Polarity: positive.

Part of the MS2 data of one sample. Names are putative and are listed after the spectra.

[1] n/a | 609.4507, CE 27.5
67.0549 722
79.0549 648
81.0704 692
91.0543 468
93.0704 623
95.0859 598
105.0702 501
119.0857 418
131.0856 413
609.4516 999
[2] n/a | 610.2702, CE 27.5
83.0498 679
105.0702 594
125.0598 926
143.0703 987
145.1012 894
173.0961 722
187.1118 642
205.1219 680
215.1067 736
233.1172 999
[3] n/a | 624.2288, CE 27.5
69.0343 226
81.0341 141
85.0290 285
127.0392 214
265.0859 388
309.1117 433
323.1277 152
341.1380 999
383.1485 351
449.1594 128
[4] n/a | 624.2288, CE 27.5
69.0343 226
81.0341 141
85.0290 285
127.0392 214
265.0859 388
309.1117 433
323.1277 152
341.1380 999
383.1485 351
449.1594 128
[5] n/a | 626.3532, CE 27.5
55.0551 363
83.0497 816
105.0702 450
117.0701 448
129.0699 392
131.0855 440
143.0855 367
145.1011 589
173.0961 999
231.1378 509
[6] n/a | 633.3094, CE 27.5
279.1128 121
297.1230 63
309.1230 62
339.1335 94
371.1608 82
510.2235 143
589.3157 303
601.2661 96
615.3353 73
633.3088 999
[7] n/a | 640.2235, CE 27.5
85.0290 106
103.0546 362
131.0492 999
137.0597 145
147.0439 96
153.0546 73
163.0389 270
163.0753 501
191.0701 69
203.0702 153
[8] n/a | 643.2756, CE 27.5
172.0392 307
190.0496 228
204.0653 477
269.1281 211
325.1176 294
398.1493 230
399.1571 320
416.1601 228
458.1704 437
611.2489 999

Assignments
1 (609.4507): Composition C39H61O5+; not identified further.
2 (610.2702): Likely formula C26H40O15 ([M+NH4]+, ion C26H44NO15+).
3 (624.2288): Main product ions: 383.1485 C22H23O6+, 341.1380 C20H21O5+, 309.1117 C19H17O4+, 265.0859 C17H13O3+. Likely formula C29H34O14 ([M+NH4]+, ion C29H38NO14+).
4 (624.2288): Likely formula C29H34O14 ([M+NH4]+, ion C29H38NO14+).
5 (626.3532): Likely formula C32H48O11 ([M+NH4]+, ion C32H52NO11+).
6 (633.3094): Unassigned.
7 (640.2235): Likely formula C29H34O15 ([M+NH4]+, ion C29H38NO15+).
8 (643.2756): Tentative: Ep-PxB-6 (C35H38N4O8, [M+H]+), C=CC1=C(C)C(=Cc2[nH]c(C3c4[nH]c(Cc5[nH]c(C=O)c(C)c5CCO)c(C)c4C(=O)C3C(=O)OC)c(CCC(=O)O)c2C)NC1=O, or a close isomer.
